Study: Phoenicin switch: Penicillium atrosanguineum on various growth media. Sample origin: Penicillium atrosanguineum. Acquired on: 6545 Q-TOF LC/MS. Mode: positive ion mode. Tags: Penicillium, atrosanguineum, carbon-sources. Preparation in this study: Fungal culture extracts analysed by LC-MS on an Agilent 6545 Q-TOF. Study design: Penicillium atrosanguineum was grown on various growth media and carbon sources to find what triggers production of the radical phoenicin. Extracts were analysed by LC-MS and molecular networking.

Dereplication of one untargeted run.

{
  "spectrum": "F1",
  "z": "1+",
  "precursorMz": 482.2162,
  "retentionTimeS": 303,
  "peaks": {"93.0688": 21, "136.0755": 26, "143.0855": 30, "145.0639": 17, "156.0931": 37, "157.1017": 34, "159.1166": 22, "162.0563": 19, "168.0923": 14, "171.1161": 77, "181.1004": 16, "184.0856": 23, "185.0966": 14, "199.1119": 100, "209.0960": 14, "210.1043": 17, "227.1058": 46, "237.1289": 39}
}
The ion is C27H32NO7+. (p = 0.91).
Assigned peaks: m/z 93.0688 C7H9+; m/z 136.0755 C8H10NO+; m/z 143.0855 C11H11+; m/z 145.0639 C10H9O+; m/z 156.0931 C12H12+•; m/z 157.1017 C12H13+; m/z 159.1166 C12H15+; m/z 168.0923 C13H12+•; m/z 171.1161 C13H15+; m/z 181.1004 C14H13+; m/z 185.0966 C13H13O+; m/z 199.1119 C14H15O+; m/z 209.0960 C15H13O+; m/z 210.1043 C15H14O+•; m/z 227.1058 C15H15O2+

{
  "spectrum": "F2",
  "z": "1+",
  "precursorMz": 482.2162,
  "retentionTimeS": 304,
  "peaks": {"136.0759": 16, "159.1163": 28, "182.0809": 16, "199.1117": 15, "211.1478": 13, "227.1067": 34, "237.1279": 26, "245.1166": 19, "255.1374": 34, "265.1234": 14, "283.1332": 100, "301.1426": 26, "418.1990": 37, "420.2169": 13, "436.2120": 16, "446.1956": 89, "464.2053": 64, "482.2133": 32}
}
Likely formula C27H31NO7 ([M+H]+, ion C27H32NO7+). Class: Carboxylic acids and derivatives. (p = 0.88).
Assigned peaks: m/z 136.0759 C8H10NO+; m/z 159.1163 C12H15+; m/z 182.0809 C9H12NO3+; m/z 199.1117 C14H15O+; m/z 211.1478 C16H19+; m/z 227.1067 C15H15O2+; m/z 237.1279 C17H17O+; m/z 245.1166 C15H17O3+; m/z 255.1374 C17H19O2+; m/z 265.1234 C18H17O2+; m/z 283.1332 C18H19O3+; m/z 301.1426 C18H21O4+; m/z 418.1990 C26H28NO4+; m/z 420.2169 C26H30NO4+; m/z 436.2120 C26H30NO5+; m/z 446.1956 C27H28NO5+; m/z 464.2053 C27H30NO6+; m/z 482.2133 C27H32NO7+ precursor
Candidates for C27H31NO7 [M+H]+, with the chance of each: CC(C=CC(=O)C(C)C(=O)NC(Cc1ccc(O)cc1)C(=O)O)=CC=CC(C)=CC(C)=CC(=O)O (in silico) (10%); other (90%)

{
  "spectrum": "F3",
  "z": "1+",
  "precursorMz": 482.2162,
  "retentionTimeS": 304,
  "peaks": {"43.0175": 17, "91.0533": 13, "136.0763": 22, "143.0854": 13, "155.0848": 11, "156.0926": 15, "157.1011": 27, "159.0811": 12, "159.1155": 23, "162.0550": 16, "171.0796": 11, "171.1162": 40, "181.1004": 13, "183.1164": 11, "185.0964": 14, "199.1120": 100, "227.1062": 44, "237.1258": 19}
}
The ion is C27H32NO7+. (p = 0.95).
Assigned peaks: m/z 43.0175 C2H3O+; m/z 91.0533 C7H7+; m/z 136.0763 C8H10NO+; m/z 143.0854 C11H11+; m/z 155.0848 C12H11+; m/z 156.0926 C12H12+•; m/z 157.1011 C12H13+; m/z 159.0811 C11H11O+; m/z 159.1155 C12H15+; m/z 162.0550 C9H8NO2+; m/z 171.0796 C12H11O+; m/z 171.1162 C13H15+; m/z 181.1004 C14H13+; m/z 183.1164 C14H15+; m/z 185.0964 C13H13O+; m/z 199.1120 C14H15O+; m/z 227.1062 C15H15O2+; m/z 237.1258 C17H17O+

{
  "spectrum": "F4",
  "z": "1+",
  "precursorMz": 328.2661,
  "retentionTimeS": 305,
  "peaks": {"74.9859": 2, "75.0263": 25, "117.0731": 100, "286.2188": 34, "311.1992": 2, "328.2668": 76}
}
Ion C19H38NOS+; neutral C19H37NOS, RDBE 2; structure open.
Assigned peaks: m/z 75.0263 C3H7S+; m/z 117.0731 C6H13S+; m/z 286.2188 C16H32NOS+; m/z 328.2668 C19H38NOS+ precursor

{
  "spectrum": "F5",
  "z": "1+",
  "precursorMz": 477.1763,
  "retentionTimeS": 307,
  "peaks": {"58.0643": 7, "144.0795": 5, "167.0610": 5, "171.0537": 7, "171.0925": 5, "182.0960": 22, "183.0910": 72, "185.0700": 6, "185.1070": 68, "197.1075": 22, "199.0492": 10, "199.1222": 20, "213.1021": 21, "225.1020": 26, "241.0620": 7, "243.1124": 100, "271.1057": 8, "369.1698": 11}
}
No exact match. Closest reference: Tryptoquivaline Q, CC1(C)NC2N(C1=O)c1ccccc1C2(O)CC(C(=O)O)n1cnc2ccccc2c1=O ([M+H]+ 435.1663), shifted by +42.0106 (+C2H2O). Likely C25H24N4O6, observed as [M+H]+. The scaffold is a hypothesis.
Assigned peaks: m/z 144.0795 C10H10N+; m/z 171.0925 C11H11N2+; m/z 182.0960 C13H12N+; m/z 183.0910 C12H11N2+; m/z 185.0700 C11H9N2O+; m/z 185.1070 C12H13N2+; m/z 197.1075 C13H13N2+; m/z 199.1222 C13H15N2+; m/z 213.1021 C13H13N2O+; m/z 225.1020 C14H13N2O+; m/z 243.1124 C14H15N2O2+; m/z 271.1057 C15H15N2O3+

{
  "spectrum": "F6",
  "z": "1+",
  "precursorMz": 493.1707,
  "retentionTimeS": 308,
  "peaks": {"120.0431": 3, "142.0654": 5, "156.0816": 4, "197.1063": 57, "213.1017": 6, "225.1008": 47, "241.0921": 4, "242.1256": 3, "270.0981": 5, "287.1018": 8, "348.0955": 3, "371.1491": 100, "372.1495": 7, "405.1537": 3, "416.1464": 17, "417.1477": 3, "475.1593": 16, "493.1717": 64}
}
Likely formula C25H24N4O7 ([M+H]+, ion C25H25N4O7+). Class: Carboxylic acids and derivatives. (p = 0.98).
Assigned peaks: m/z 142.0654 C10H8N+; m/z 197.1063 C13H13N2+; m/z 213.1017 C13H13N2O+; m/z 225.1008 C14H13N2O+; m/z 270.0981 C12H16NO6+; m/z 287.1018 C15H15N2O4+; m/z 475.1593 C25H23N4O6+; m/z 493.1717 C25H25N4O7+ precursor
Candidates for C25H24N4O7 [M+H]+, with the chance of each: CC(=O)OC1(CC(C(=O)O)n2cnc3ccccc3c2=O)c2ccccc2N2C(=O)C(C)(C)N(O)C21 (in silico) (15%); CC(=O)ON1C2N(C(=O)C1(C)C)c1ccccc1C2(O)CC(C(=O)O)n1cnc2ccccc2c1=O (in silico) (6%); other (79%)

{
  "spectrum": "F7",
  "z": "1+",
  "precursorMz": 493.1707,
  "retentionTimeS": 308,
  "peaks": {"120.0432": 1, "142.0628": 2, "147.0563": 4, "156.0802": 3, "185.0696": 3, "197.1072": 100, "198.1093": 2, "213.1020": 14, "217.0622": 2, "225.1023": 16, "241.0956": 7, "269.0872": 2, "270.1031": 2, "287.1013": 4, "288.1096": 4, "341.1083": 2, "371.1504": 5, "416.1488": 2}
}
Likely formula C25H24N4O7 ([M+H]+, ion C25H25N4O7+). Class: Carboxylic acids and derivatives. (p = 0.99).
Assigned peaks: m/z 197.1072 C13H13N2+; m/z 213.1020 C13H13N2O+; m/z 225.1023 C14H13N2O+; m/z 241.0956 C14H13N2O2+; m/z 287.1013 C15H15N2O4+
Candidates for C25H24N4O7 [M+H]+, with the chance of each: CC(=O)OC1(CC(C(=O)O)n2cnc3ccccc3c2=O)c2ccccc2N2C(=O)C(C)(C)N(O)C21 (in silico) (13%); CC(=O)ON1C2N(C(=O)C1(C)C)c1ccccc1C2(O)CC(C(=O)O)n1cnc2ccccc2c1=O (in silico) (5%); other (82%)

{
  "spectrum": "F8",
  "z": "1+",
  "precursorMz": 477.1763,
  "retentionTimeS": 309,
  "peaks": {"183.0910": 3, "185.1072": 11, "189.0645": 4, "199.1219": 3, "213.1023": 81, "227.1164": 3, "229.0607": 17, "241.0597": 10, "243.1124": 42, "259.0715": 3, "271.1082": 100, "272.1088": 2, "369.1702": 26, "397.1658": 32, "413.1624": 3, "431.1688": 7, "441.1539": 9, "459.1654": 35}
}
Likely formula C25H24N4O6 ([M+H]+, ion C25H25N4O6+). Class: Carboxylic acids and derivatives. (p = 0.99).
Assigned peaks: m/z 185.1072 C12H13N2+; m/z 189.0645 C10H9N2O2+; m/z 213.1023 C13H13N2O+; m/z 229.0607 C12H9N2O3+; m/z 241.0597 C13H9N2O3+; m/z 243.1124 C14H15N2O2+; m/z 271.1082 C15H15N2O3+; m/z 431.1688 C24H23N4O4+; m/z 441.1539 C25H21N4O4+; m/z 459.1654 C25H23N4O5+
Candidates for C25H24N4O6 [M+H]+, with the chance of each: CC(=O)c1nc2ccccc2c(=O)n1C(CC1(O)c2ccccc2N2C(=O)C(C)(C)NC21)C(=O)O (23%); other (77%)

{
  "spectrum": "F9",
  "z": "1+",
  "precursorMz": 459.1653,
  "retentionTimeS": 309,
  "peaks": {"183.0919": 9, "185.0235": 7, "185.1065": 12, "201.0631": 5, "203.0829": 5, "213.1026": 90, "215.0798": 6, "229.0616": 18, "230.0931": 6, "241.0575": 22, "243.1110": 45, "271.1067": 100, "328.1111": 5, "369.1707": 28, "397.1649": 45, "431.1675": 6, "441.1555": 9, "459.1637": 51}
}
The ion is C25H23N4O5+. Class: Carboxylic acids and derivatives. (p = 0.99).
Assigned peaks: m/z 183.0919 C12H11N2+; m/z 185.1065 C12H13N2+; m/z 213.1026 C13H13N2O+; m/z 215.0798 C12H11N2O2+; m/z 229.0616 C12H9N2O3+; m/z 230.0931 C12H12N3O2+; m/z 241.0575 C8H9N4O5+; m/z 243.1110 C14H15N2O2+; m/z 271.1067 C15H15N2O3+; m/z 369.1707 C23H21N4O+; m/z 397.1649 C24H21N4O2+; m/z 441.1555 C25H21N4O4+; m/z 459.1637 C25H23N4O5+ precursor
Candidates, with the chance of each: CC(=O)c1nc2ccccc2c(=O)n1C1CC2(OC1=O)c1ccccc1N1C(=O)C(C)(C)NC12 as [M+H]+ (9%); CC(=O)c1nc2ccccc2c(=O)n1C(CC1(O)c2ccccc2N2C(=O)C(C)(C)NC21)C(=O)O as [M+H-H2O]+ (4%); other (87%)

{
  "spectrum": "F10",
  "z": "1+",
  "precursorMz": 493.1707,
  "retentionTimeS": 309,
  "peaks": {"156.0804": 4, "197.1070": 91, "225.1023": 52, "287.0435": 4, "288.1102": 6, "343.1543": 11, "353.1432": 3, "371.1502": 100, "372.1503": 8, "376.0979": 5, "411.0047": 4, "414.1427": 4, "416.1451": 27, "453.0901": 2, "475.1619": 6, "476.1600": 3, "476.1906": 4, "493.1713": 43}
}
Likely formula C25H24N4O7 ([M+H]+, ion C25H25N4O7+). Class: Carboxylic acids and derivatives. (p = 0.98).
Assigned peaks: m/z 197.1070 C13H13N2+; m/z 225.1023 C14H13N2O+; m/z 414.1427 C24H20N3O4+; m/z 416.1451 C20H22N3O7+; m/z 475.1619 C25H23N4O6+; m/z 493.1713 C25H25N4O7+ precursor
Candidates for C25H24N4O7 [M+H]+, with the chance of each: CC(=O)OC1(CC(C(=O)O)n2cnc3ccccc3c2=O)c2ccccc2N2C(=O)C(C)(C)N(O)C21 (in silico) (15%); CC(=O)ON1C2N(C(=O)C1(C)C)c1ccccc1C2(O)CC(C(=O)O)n1cnc2ccccc2c1=O (in silico) (6%); other (79%)

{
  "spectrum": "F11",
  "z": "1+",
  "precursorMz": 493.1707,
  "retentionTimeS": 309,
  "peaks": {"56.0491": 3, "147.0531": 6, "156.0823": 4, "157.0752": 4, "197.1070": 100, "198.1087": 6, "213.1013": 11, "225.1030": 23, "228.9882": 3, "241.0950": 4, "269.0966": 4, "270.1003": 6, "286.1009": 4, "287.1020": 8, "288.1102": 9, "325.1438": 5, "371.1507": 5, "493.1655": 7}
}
Likely formula C25H24N4O7 ([M+H]+, ion C25H25N4O7+). Class: Carboxylic acids and derivatives. (p = 0.97).
Assigned peaks: m/z 197.1070 C13H13N2+; m/z 213.1013 C13H13N2O+; m/z 225.1030 C14H13N2O+; m/z 287.1020 C15H15N2O4+; m/z 493.1655 C25H25N4O7+ precursor
Candidates for C25H24N4O7 [M+H]+, with the chance of each: CC(=O)OC1(CC(C(=O)O)n2cnc3ccccc3c2=O)c2ccccc2N2C(=O)C(C)(C)N(O)C21 (in silico) (13%); CC(=O)ON1C2N(C(=O)C1(C)C)c1ccccc1C2(O)CC(C(=O)O)n1cnc2ccccc2c1=O (in silico) (5%); other (82%)

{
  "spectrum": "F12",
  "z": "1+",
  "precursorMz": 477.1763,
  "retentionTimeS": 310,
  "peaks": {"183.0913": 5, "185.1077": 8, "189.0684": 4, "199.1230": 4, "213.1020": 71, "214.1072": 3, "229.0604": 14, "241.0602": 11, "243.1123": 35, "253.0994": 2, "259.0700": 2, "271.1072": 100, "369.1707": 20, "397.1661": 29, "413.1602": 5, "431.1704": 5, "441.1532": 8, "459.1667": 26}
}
Likely formula C25H24N4O6 ([M+H]+, ion C25H25N4O6+). Class: Carboxylic acids and derivatives. (p = 0.99).
Assigned peaks: m/z 183.0913 C12H11N2+; m/z 185.1077 C12H13N2+; m/z 199.1230 C13H15N2+; m/z 213.1020 C13H13N2O+; m/z 229.0604 C12H9N2O3+; m/z 241.0602 C13H9N2O3+; m/z 243.1123 C14H15N2O2+; m/z 271.1072 C15H15N2O3+; m/z 413.1602 C24H21N4O3+; m/z 431.1704 C24H23N4O4+; m/z 441.1532 C25H21N4O4+; m/z 459.1667 C25H23N4O5+
Candidates for C25H24N4O6 [M+H]+, with the chance of each: CC(=O)c1nc2ccccc2c(=O)n1C(CC1(O)c2ccccc2N2C(=O)C(C)(C)NC21)C(=O)O (23%); other (77%)

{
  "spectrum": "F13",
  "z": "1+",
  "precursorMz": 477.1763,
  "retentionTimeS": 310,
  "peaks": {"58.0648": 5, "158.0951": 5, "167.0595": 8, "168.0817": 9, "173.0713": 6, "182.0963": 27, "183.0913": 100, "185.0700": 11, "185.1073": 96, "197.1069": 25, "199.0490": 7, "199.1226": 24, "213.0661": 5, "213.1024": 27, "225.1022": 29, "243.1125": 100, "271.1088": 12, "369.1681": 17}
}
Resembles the [M+H]+ spectrum of Tryptoquivaline Q (CC1(C)NC2N(C1=O)c1ccccc1C2(O)CC(C(=O)O)n1cnc2ccccc2c1=O, m/z 435.1663); the precursor differs by +C2H2O. That gives C25H24N4O6 ([M+H]+). The link is tentative.
Assigned peaks: m/z 158.0951 C11H12N+; m/z 173.0713 C10H9N2O+; m/z 182.0963 C13H12N+; m/z 183.0913 C12H11N2+; m/z 185.0700 C11H9N2O+; m/z 185.1073 C12H13N2+; m/z 197.1069 C13H13N2+; m/z 199.1226 C13H15N2+; m/z 213.0661 C12H9N2O2+; m/z 213.1024 C13H13N2O+; m/z 225.1022 C14H13N2O+; m/z 243.1125 C14H15N2O2+; m/z 271.1088 C15H15N2O3+

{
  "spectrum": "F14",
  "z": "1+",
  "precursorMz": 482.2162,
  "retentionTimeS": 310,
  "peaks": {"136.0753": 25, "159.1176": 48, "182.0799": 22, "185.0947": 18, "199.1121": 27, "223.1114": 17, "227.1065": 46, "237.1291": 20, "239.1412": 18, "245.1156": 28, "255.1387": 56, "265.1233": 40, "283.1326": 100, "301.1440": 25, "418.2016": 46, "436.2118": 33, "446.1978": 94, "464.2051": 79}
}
Likely formula C27H31NO7 ([M+H]+, ion C27H32NO7+). Class: Carboxylic acids and derivatives. (p = 0.88).
Assigned peaks: m/z 136.0753 C8H10NO+; m/z 159.1176 C12H15+; m/z 182.0799 C9H12NO3+; m/z 185.0947 C13H13O+; m/z 199.1121 C14H15O+; m/z 223.1114 C16H15O+; m/z 227.1065 C15H15O2+; m/z 239.1412 C17H19O+; m/z 245.1156 C15H17O3+; m/z 255.1387 C17H19O2+; m/z 265.1233 C18H17O2+; m/z 283.1326 C18H19O3+; m/z 301.1440 C18H21O4+; m/z 418.2016 C26H28NO4+; m/z 436.2118 C26H30NO5+; m/z 446.1978 C27H28NO5+; m/z 464.2051 C27H30NO6+
Candidates for C27H31NO7 [M+H]+, with the chance of each: CC(C=CC(=O)C(C)C(=O)NC(Cc1ccc(O)cc1)C(=O)O)=CC=CC(C)=CC(C)=CC(=O)O (in silico) (10%); other (90%)

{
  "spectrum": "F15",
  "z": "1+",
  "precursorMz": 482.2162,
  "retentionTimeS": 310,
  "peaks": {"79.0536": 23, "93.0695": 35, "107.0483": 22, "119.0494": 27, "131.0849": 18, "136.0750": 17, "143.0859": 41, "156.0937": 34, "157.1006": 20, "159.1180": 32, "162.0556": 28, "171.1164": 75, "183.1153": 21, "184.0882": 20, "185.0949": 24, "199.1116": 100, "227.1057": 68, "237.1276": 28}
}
The ion is C27H32NO7+. (p = 0.95).
Assigned peaks: m/z 79.0536 C6H7+; m/z 93.0695 C7H9+; m/z 107.0483 C7H7O+; m/z 119.0494 C8H7O+; m/z 131.0849 C10H11+; m/z 136.0750 C8H10NO+; m/z 143.0859 C11H11+; m/z 156.0937 C12H12+•; m/z 157.1006 C12H13+; m/z 162.0556 C9H8NO2+; m/z 171.1164 C13H15+; m/z 183.1153 C14H15+; m/z 184.0882 C13H12O+•; m/z 185.0949 C13H13O+; m/z 199.1116 C14H15O+; m/z 227.1057 C15H15O2+; m/z 237.1276 C17H17O+

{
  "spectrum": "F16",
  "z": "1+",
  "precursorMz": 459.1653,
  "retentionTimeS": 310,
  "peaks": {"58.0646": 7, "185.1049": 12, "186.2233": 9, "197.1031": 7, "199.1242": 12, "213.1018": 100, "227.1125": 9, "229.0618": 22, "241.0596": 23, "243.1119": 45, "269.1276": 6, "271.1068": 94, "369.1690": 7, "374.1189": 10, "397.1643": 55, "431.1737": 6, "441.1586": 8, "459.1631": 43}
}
The ion is C25H23N4O5+. Class: Carboxylic acids and derivatives. (p = 0.99).
Assigned peaks: m/z 58.0646 C3H8N+; m/z 197.1031 C8H13N4O2+; m/z 213.1018 C13H13N2O+; m/z 227.1125 C9H15N4O3+; m/z 229.0618 C12H9N2O3+; m/z 241.0596 C13H9N2O3+; m/z 243.1119 C14H15N2O2+; m/z 269.1276 C16H17N2O2+; m/z 271.1068 C15H15N2O3+; m/z 369.1690 C23H21N4O+; m/z 397.1643 C24H21N4O2+; m/z 459.1631 C25H23N4O5+ precursor
Candidates, with the chance of each: CC(=O)c1nc2ccccc2c(=O)n1C1CC2(OC1=O)c1ccccc1N1C(=O)C(C)(C)NC12 as [M+H]+ (9%); CC(=O)c1nc2ccccc2c(=O)n1C(CC1(O)c2ccccc2N2C(=O)C(C)(C)NC21)C(=O)O as [M+H-H2O]+ (4%); other (87%)

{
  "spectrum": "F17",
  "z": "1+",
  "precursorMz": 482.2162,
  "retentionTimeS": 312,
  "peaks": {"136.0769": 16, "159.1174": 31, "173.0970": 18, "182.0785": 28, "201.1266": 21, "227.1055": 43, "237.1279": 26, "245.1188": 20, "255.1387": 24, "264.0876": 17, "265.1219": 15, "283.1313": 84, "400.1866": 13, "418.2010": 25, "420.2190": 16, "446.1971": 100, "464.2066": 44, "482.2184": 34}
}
The ion is C27H32NO7+. (p = 1.00).
Assigned peaks: m/z 159.1174 C12H15+; m/z 201.1266 C14H17O+; m/z 227.1055 C15H15O2+; m/z 237.1279 C17H17O+; m/z 245.1188 C18H15N+•; m/z 255.1387 C17H19O2+; m/z 264.0876 C13H14NO5+; m/z 265.1219 C18H17O2+; m/z 283.1313 C18H19O3+; m/z 400.1866 C23H28O6+•; m/z 418.2010 C26H28NO4+; m/z 420.2190 C26H30NO4+; m/z 446.1971 C27H28NO5+; m/z 464.2066 C27H30NO6+; m/z 482.2184 C27H32NO7+ precursor

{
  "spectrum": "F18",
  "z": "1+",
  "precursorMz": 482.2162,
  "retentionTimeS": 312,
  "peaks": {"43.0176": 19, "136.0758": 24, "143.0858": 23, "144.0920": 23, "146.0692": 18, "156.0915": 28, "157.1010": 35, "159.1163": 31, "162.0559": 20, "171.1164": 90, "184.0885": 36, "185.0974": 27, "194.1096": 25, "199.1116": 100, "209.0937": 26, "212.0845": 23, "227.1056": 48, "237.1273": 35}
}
The ion is C27H32NO7+. (p = 0.95).
Assigned peaks: m/z 43.0176 C2H3O+; m/z 136.0758 C8H10NO+; m/z 143.0858 C11H11+; m/z 144.0920 C11H12+•; m/z 157.1010 C12H13+; m/z 159.1163 C12H15+; m/z 171.1164 C13H15+; m/z 184.0885 C13H12O+•; m/z 194.1096 C15H14+•; m/z 199.1116 C14H15O+; m/z 227.1056 C15H15O2+; m/z 237.1273 C17H17O+

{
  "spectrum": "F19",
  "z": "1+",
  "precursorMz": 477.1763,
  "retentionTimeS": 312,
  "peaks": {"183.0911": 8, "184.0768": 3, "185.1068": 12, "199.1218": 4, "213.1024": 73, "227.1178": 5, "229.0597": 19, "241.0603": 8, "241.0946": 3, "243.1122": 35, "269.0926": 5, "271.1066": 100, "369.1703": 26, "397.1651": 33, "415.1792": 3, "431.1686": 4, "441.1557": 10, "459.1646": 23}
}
Likely formula C25H24N4O6 ([M+H]+, ion C25H25N4O6+). Class: Carboxylic acids and derivatives. (p = 0.98).
Assigned peaks: m/z 183.0911 C12H11N2+; m/z 185.1068 C12H13N2+; m/z 199.1218 C13H15N2+; m/z 213.1024 C13H13N2O+; m/z 227.1178 C14H15N2O+; m/z 229.0597 C12H9N2O3+; m/z 241.0603 C13H9N2O3+; m/z 243.1122 C14H15N2O2+; m/z 269.0926 C15H13N2O3+; m/z 271.1066 C15H15N2O3+; m/z 441.1557 C25H21N4O4+; m/z 459.1646 C25H23N4O5+
Candidates for C25H24N4O6 [M+H]+, with the chance of each: CC(=O)c1nc2ccccc2c(=O)n1C(CC1(O)c2ccccc2N2C(=O)C(C)(C)NC21)C(=O)O (23%); other (77%)

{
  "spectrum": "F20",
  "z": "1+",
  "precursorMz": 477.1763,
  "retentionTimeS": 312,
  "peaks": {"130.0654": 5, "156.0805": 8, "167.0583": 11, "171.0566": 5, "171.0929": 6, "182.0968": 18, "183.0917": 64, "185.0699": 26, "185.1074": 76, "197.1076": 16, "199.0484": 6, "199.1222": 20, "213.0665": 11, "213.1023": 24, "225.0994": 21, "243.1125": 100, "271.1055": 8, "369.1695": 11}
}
Likely formula C25H24N4O6 ([M+H]+, ion C25H25N4O6+). (p = 0.93).
Assigned peaks: m/z 130.0654 C9H8N+; m/z 156.0805 C11H10N+; m/z 167.0583 C8H9NO3+•; m/z 182.0968 C13H12N+; m/z 183.0917 C12H11N2+; m/z 185.0699 C11H9N2O+; m/z 185.1074 C12H13N2+; m/z 197.1076 C13H13N2+; m/z 199.1222 C13H15N2+; m/z 213.0665 C12H9N2O2+; m/z 213.1023 C13H13N2O+; m/z 243.1125 C14H15N2O2+; m/z 271.1055 C15H15N2O3+
Candidates for C25H24N4O6 [M+H]+, with the chance of each: CC(=O)c1nc2ccccc2c(=O)n1C(CC1(O)c2ccccc2N2C(=O)C(C)(C)NC21)C(=O)O (17%); other (83%)
